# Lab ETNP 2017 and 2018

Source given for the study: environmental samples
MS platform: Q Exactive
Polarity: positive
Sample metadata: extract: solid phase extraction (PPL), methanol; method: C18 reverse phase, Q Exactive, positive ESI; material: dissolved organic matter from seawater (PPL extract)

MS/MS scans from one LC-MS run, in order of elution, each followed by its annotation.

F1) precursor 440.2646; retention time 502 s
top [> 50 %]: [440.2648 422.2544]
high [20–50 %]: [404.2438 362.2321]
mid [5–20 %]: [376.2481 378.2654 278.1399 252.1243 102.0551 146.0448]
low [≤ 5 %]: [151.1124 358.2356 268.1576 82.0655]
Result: Tentative composition C23H38NO7+. This ion alone may not settle the call. Estimated probability 0.53.
Peaks:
  440.2648 C23H38NO7+ precursor
  422.2544 C23H36NO6+ (H2O lost)
  404.2438 C23H34NO5+ (2 H2O lost)
  378.2654 C22H36NO4+ (CH2O3 lost)
  376.2481 C22H34NO4+ (CH2O2 + H2O lost)
  362.2321 C21H32NO4+ (C2H6O3 lost)
  278.1399 C15H20NO4+
  151.1124 C10H15O+
  146.0448 C5H8NO4+
  102.0551 C4H8NO2+
  82.0655 C5H8N+

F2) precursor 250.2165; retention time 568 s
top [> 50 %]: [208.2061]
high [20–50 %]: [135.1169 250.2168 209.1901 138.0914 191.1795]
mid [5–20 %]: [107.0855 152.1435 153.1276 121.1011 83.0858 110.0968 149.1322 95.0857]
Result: Composition C16H28NO+; not identified further. Estimated probability 0.99.
Peaks:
  250.2168 C16H28NO+ precursor
  209.1901 C14H25O+ (C2H3N lost)
  208.2061 C14H26N+ (C2H2O lost)
  191.1795 C14H23+ (C2H5NO lost)
  153.1276 C10H17O+ (C6H11N lost)
  152.1435 C10H18N+ (C6H10O lost)
  149.1322 C11H17+
  138.0914 C8H12NO+
  135.1169 C10H15+
  121.1011 C9H13+
  110.0968 C7H12N+
  107.0855 C8H11+
  95.0857 C7H11+
  83.0858 C6H11+

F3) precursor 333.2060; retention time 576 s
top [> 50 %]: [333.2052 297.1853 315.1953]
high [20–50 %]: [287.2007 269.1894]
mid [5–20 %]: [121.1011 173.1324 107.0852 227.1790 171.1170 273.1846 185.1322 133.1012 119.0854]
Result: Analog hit: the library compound | C=C1C(=O)OC2C1CCC(C)C(CCC(=O)O)C2(C)O | [M+H-H2O]+ | delta +68.0626 | +C5H8. That gives C20H29O4+. The scaffold is a hypothesis.
Peaks:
  333.2052 C20H29O4+ precursor
  315.1953 C20H27O3+ (H2O lost)
  297.1853 C20H25O2+ (2 H2O lost)
  287.2007 C19H27O2+ (CH2O2 lost)
  273.1846 C18H25O2+ (C2H4O2 lost)
  269.1894 C19H25O+ (CH2O2 + H2O lost)
  227.1790 C17H23+
  185.1322 C14H17+
  173.1324 C13H17+
  171.1170 C13H15+
  119.0854 C9H11+
  107.0852 C8H11+

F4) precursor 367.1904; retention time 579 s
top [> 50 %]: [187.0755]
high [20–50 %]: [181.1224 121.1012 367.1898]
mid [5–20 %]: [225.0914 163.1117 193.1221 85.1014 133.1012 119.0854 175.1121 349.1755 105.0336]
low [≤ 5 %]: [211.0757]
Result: Composition C23H27O4+; not identified further. Estimated probability 0.99.
Peaks:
  367.1898 C23H27O4+ precursor
  225.0914 C15H13O2+
  211.0757 C14H11O2+
  193.1221 C12H17O2+
  187.0755 C12H11O2+
  181.1224 C11H17O2+
  175.1121 C12H15O+
  163.1117 C11H15O+
  133.1012 C10H13+
  121.1012 C9H13+
  119.0854 C9H11+
  105.0336 C7H5O+
  85.1014 C6H13+

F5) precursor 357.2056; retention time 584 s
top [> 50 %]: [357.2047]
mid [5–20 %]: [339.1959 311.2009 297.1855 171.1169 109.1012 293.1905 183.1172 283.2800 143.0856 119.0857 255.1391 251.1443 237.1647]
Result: Composition C22H29O4+; not identified further. Estimated probability 0.99.
Peaks:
  357.2047 C22H29O4+ precursor
  339.1959 C22H27O3+ (H2O lost)
  311.2009 C21H27O2+ (CH2O2 lost)
  297.1855 C20H25O2+ (C2H4O2 lost)
  293.1905 C21H25O+ (CH2O2 + H2O lost)
  255.1391 C17H19O2+
  237.1647 C18H21+
  183.1172 C14H15+
  171.1169 C13H15+
  143.0856 C11H11+
  119.0857 C9H11+
  109.1012 C8H13+

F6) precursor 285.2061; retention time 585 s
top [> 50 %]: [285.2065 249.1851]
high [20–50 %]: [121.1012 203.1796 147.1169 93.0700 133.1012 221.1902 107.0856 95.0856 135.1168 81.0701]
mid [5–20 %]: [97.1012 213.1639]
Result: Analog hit: 8-hydroxy-8-(3-octyloxiran-2-yl)octanoic acid | CCCCCCCCC1OC1C(O)CCCCCCC(=O)O | [M+H]+ | delta -30.0470 | -C2H6. So [M+H]+ of C16H28O4. The link is tentative.
Peaks:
  285.2065 C16H29O4+ precursor
  249.1851 C16H25O2+ (2 H2O lost)
  221.1902 C15H25O+ (CH2O2 + H2O lost)
  213.1639 C16H21+ (H8O4 lost)
  203.1796 C15H23+ (CH6O4 lost)
  147.1169 C11H15+
  135.1168 C10H15+
  121.1012 C9H13+
  107.0856 C8H11+
  97.1012 C7H13+
  95.0856 C7H11+
  93.0700 C7H9+
  81.0701 C6H9+

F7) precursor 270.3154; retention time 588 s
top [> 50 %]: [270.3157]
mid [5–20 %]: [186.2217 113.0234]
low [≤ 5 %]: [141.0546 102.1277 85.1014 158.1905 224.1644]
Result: Composition C18H40N+; not identified further. Likely class: Organonitrogen compounds. Estimated probability 0.97.
Peaks:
  270.3157 C18H40N+ precursor
  186.2217 C12H28N+ (C6H12 lost)
  158.1905 C10H24N+
  102.1277 C6H16N+
  85.1014 C6H13+

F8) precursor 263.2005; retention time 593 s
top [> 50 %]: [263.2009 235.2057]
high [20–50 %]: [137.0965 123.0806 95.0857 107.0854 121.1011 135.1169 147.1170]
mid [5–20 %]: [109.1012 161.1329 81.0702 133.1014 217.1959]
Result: Composition C17H27O2+; not identified further. Estimated probability 1.00.
Peaks:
  263.2009 C17H27O2+ precursor
  235.2057 C16H27O+ (CO lost)
  217.1959 C16H25+ (CH2O2 lost)
  161.1329 C12H17+
  147.1170 C11H15+
  137.0965 C9H13O+
  135.1169 C10H15+
  133.1014 C10H13+
  123.0806 C8H11O+
  121.1011 C9H13+
  109.1012 C8H13+
  107.0854 C8H11+
  95.0857 C7H11+
  81.0702 C6H9+

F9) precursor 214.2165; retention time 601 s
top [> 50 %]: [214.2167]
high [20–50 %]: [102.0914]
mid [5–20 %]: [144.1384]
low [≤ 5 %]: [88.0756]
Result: Likely formula C13H27NO ([M+H]+, ion C13H28NO+). Likely class: Fatty Acyls. Estimated probability 0.95.
Peaks:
  214.2167 C13H28NO+ precursor
  144.1384 C8H18NO+ (C5H10 lost)
  102.0914 C5H12NO+
  88.0756 C4H10NO+
Structure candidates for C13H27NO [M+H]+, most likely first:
  N-octylpentanamide, CCCCCCCCNC(=O)CCCC (0.06)
  3-methyl-N-octylbutanamide, CCCCCCCCNC(=O)CC(C)C (0.05)
  none of these (0.89)

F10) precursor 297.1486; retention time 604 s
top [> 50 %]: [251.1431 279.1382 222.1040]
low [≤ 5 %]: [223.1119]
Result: Likely formula C19H20O3 ([M+H]+, ion C19H21O3+). Estimated probability 0.74.
Peaks:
  279.1382 C19H19O2+ (H2O lost)
  251.1431 C18H19O+ (CH2O2 lost)
  223.1119 C16H15O+ (C3H6O2 lost)
  222.1040 C16H14O+•
Structure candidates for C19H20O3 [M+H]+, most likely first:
  Cryptotanshinone, CC1COC2=C1C(=O)C(=O)c1c2ccc2c1CCCC2(C)C (0.23)
  none of these (0.77)

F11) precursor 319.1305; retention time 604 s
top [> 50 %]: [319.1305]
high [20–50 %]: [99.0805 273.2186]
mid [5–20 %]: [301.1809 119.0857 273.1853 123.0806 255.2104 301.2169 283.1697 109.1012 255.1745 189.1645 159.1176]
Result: Composition C19H20NaO3+; not identified further. This ion alone may not settle the call. Estimated probability 0.98.
Peaks:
  319.1305 C19H20NaO3+ precursor
  159.1176 C12H15+
  123.0806 C8H11O+
  119.0857 C9H11+
  109.1012 C8H13+
  99.0805 C6H11O+

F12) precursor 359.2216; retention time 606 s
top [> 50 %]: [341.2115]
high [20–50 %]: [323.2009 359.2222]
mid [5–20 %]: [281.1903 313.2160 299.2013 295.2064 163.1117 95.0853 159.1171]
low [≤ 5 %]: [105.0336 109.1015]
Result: Likely formula C22H30O4 ([M+H]+, ion C22H31O4+). Estimated probability 0.77.
Peaks:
  359.2222 C22H31O4+ precursor
  341.2115 C22H29O3+ (H2O lost)
  323.2009 C22H27O2+ (2 H2O lost)
  313.2160 C21H29O2+ (CH2O2 lost)
  299.2013 C20H27O2+ (C2H4O2 lost)
  295.2064 C21H27O+ (CH2O2 + H2O lost)
  281.1903 C20H25O+ (C2H6O3 lost)
  163.1117 C11H15O+
  159.1171 C12H15+
  109.1015 C8H13+
  105.0336 C7H5O+
  95.0853 C7H11+

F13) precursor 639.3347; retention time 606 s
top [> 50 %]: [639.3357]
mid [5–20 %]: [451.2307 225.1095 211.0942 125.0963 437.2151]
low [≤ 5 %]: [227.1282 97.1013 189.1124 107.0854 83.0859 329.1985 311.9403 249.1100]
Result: Likely formula C31H52O12 ([M+Na]+, ion C31H52NaO12+). Estimated probability 0.98.
Peaks:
  639.3357 C31H52NaO12+ precursor
  451.2307 C22H36NaO8+
  437.2151 C21H34NaO8+
  249.1100 C12H18NaO4+
  227.1282 C12H19O4+
  225.1095 C10H18NaO4+
  211.0942 C9H16NaO4+
  189.1124 C9H17O4+
  125.0963 C8H13O+
  107.0854 C8H11+
  97.1013 C7H13+
  83.0859 C6H11+

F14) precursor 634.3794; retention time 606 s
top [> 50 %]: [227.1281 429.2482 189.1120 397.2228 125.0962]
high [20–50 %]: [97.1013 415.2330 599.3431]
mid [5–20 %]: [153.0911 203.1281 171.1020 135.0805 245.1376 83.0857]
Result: Likely formula C31H52O12 ([M+NH4]+, ion C31H56NO12+). Estimated probability 0.99.
Peaks:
  599.3431 C31H51O11+ (H2O + NH3 lost)
  429.2482 C22H37O8+
  415.2330 C21H35O8+
  397.2228 C21H33O7+
  245.1376 C12H21O5+
  227.1281 C12H19O4+
  203.1281 C10H19O4+
  189.1120 C9H17O4+
  171.1020 C9H15O3+
  153.0911 C9H13O2+
  135.0805 C9H11O+
  125.0962 C8H13O+
  97.1013 C7H13+
  83.0857 C6H11+

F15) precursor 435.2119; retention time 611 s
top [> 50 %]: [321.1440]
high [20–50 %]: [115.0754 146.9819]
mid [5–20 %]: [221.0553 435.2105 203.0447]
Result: Likely formula C18H37O8P ([M+Na]+, ion C18H37NaO8P+). Likely class: Organic phosphoric acids and derivatives. Estimated probability 0.98.
Peaks:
  435.2105 C18H37NaO8P+ precursor
  321.1440 C12H27NaO6P+
  221.0553 C6H15NaO5P+
  203.0447 C6H13NaO4P+
  146.9819 C2H5NaO4P+
  115.0754 C6H11O2+
Structure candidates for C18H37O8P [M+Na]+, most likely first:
  bis(2-butoxyethyl) 2-(4-oxobutoxy)ethyl phosphate, CCCCOCCOP(=O)(OCCOCCCC)OCCOCCCC=O (0.11)
  CCCCOCCOP(=O)(OCCOCCCC)OCCOC(=O)CCC (in silico) (0.08)
  CCCCOCCOP(=O)(OCCOCCCC)OCCOC(=O)C(C)C (in silico) (0.03)
  none of these (0.78)

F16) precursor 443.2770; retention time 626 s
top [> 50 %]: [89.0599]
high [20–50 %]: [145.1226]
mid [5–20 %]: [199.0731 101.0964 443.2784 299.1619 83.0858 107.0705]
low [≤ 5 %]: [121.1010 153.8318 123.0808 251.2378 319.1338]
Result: Likely formula C20H43O8P ([M+H]+, ion C20H44O8P+). Likely class: Organic phosphoric acids and derivatives. Estimated probability 0.95.
Peaks:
  443.2784 C20H44O8P+ precursor
  299.1619 C12H28O6P+
  251.2378 C17H31O+
  199.0731 C6H16O5P+
  145.1226 C8H17O2+
  123.0808 C8H11O+
  121.1010 C9H13+
  107.0705 C4H11O3+
  101.0964 C6H13O+
  89.0599 C4H9O2+
  83.0858 C6H11+
Structure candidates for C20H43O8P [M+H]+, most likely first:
  CCCCOCCOCCOP(=O)(OCCOCCCC)OCCOCCCC (in silico) (0.09)
  CCCCOCCOCCOP(=O)(OCCCC)OCCOCCOCCCC (in silico) (0.08)
  none of these (0.83)

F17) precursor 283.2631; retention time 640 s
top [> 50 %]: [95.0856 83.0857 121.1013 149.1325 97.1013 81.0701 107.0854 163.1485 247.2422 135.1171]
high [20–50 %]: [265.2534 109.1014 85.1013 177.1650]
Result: Composition C18H35O2+; not identified further. Estimated probability 1.00.
Peaks:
  265.2534 C18H33O+ (H2O lost)
  247.2422 C18H31+ (2 H2O lost)
  149.1325 C11H17+
  135.1171 C10H15+
  121.1013 C9H13+
  109.1014 C8H13+
  107.0854 C8H11+
  97.1013 C7H13+
  95.0856 C7H11+
  85.1013 C6H13+
  83.0857 C6H11+
  81.0701 C6H9+

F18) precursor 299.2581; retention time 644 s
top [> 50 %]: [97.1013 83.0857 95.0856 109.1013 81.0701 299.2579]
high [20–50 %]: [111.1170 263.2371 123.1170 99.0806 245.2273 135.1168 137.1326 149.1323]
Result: Composition C18H35O3+; not identified further. Estimated probability 1.00.
Peaks:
  299.2579 C18H35O3+ precursor
  263.2371 C18H31O+ (2 H2O lost)
  245.2273 C18H29+ (3 H2O lost)
  149.1323 C11H17+
  137.1326 C10H17+
  135.1168 C10H15+
  123.1170 C9H15+
  111.1170 C8H15+
  109.1013 C8H13+
  99.0806 C6H11O+
  97.1013 C7H13+
  95.0856 C7H11+
  83.0857 C6H11+
  81.0701 C6H9+

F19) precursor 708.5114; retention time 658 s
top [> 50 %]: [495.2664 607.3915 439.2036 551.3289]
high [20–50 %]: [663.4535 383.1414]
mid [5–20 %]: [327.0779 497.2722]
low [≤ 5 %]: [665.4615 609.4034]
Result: Unknown.

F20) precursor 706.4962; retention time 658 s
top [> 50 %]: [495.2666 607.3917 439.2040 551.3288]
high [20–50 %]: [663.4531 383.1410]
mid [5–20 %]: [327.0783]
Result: No annotation.

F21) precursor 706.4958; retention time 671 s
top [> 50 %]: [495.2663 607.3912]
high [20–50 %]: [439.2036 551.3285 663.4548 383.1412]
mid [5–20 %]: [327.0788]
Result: Unknown.

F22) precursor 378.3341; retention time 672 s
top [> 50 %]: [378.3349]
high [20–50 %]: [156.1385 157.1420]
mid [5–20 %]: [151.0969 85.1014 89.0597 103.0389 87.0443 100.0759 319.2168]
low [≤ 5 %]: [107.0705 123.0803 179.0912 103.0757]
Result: Composition C22H45NNaO2+; not identified further. This ion alone may not settle the call. Estimated probability 0.92.
Peaks:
  378.3349 C22H45NNaO2+ precursor
  156.1385 C9H18NO+
  123.0803 C8H11O+
  103.0757 C5H11O2+
  100.0759 C5H10NO+
  87.0443 C4H7O2+
  85.1014 C6H13+

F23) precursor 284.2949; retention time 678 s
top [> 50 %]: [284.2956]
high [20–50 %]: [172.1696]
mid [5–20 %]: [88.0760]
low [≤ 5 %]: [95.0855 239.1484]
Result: Likely formula C18H37NO ([M+H]+, ion C18H38NO+). Estimated probability 0.97.
Peaks:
  284.2956 C18H38NO+ precursor
  172.1696 C10H22NO+
  95.0855 C7H11+
  88.0760 C4H10NO+
Structure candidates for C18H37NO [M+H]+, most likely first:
  N-octyldecanamide, CCCCCCCCCC(=O)NCCCCCCCC (0.30)
  Dodecanamide, N-hexyl-, CCCCCCCCCCCC(=O)NCCCCCC (0.05)
  8-methyl-N-octylnonanamide, CCCCCCCCNC(=O)CCCCCCC(C)C (0.05)
  N-(6-methylheptyl)decanamide, CCCCCCCCCC(=O)NCCCCCC(C)C (0.04)
  none of these (0.56)
